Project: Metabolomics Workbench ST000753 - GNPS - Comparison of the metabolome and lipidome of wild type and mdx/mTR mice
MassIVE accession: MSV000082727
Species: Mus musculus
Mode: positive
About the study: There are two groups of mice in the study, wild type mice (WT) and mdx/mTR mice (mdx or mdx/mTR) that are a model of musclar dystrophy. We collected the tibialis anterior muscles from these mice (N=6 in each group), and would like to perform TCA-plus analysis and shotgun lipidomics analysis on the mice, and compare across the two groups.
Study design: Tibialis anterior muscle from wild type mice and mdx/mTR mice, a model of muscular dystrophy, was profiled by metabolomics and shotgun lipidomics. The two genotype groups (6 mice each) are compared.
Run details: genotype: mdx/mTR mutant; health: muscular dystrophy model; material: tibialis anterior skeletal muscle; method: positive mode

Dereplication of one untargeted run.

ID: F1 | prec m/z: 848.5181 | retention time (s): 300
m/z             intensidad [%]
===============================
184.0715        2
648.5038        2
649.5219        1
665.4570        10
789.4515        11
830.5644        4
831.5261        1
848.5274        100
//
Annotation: Not annotated.

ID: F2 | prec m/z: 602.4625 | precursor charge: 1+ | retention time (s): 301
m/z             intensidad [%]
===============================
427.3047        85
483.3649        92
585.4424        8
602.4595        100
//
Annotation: Likely formula C33H60O8 ([M+NH4]+, ion C33H64NO8+). Estimated probability 0.97.
Chance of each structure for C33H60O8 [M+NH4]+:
CCCCCCCCC(=O)OCC(COC(=O)CCCC)(COC(=O)CCCC)COC(=O)CCCCCCCC: 0.19
not listed: 0.81

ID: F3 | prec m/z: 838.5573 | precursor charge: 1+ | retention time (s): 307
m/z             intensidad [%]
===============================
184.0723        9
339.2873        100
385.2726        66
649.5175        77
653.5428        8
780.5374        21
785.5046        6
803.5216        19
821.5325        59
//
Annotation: Lipid: PG 40:7 (C46H77O10P, [M+NH4]+). Only the total of carbons and double bonds is known.

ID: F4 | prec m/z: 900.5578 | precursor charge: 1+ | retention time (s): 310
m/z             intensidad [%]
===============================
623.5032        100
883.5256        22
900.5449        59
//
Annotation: [M+NH4]+ of PI 38:6, C47H79O13P (rule-based lipid annotation).

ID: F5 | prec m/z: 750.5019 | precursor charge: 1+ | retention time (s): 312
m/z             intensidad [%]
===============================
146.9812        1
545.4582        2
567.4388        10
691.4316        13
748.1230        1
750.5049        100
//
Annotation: Likely formula C40H74NO8P ([M+Na]+, ion C40H74NNaO8P+). Likely class: Glycerophospholipids. Estimated probability 0.98.

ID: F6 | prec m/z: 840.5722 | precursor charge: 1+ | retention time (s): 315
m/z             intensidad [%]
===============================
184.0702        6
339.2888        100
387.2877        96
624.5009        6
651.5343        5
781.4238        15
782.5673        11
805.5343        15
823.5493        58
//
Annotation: Likely formula C46H79O10P ([M+NH4]+, ion C46H83NO10P+). Likely class: Glycerophospholipids. Estimated probability 0.98.

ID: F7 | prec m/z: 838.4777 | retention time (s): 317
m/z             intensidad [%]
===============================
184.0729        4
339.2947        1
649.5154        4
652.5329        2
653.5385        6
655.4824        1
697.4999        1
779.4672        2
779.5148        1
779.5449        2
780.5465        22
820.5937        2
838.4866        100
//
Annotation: No annotation.

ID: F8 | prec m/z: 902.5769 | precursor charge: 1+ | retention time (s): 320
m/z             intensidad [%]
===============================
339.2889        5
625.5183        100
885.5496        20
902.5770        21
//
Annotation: Likely formula C47H81O13P ([M+NH4]+, ion C47H85NO13P+). Likely class: Glycerophospholipids. Estimated probability 1.00.

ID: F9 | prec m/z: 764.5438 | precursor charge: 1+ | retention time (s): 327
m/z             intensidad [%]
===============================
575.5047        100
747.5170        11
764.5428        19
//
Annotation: Fragments are those of a phosphatidylglycerol (or its isomer BMP). Mass fits PG 34:2, C40H75O10P, as [M+NH4]+.

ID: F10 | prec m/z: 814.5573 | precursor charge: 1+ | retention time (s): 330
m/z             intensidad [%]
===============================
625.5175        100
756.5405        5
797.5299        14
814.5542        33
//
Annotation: Level 3: PG 38:5 | C44H77O10P | [M+NH4]+.

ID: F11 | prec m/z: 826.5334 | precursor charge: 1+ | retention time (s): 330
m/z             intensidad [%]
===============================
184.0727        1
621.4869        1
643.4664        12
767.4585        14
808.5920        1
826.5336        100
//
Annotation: Likely formula C46H78NO8P ([M+Na]+, ion C46H78NNaO8P+). Likely class: Glycerophospholipids. Estimated probability 0.99.

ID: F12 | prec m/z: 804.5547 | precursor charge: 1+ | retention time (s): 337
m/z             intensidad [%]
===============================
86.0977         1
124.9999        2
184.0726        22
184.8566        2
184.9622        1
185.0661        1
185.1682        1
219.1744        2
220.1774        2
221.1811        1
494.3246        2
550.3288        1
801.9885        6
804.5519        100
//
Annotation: Fragments are those of a phosphatidylcholine. Mass fits PC 38:7, C46H78NO8P, as [M+H]+.
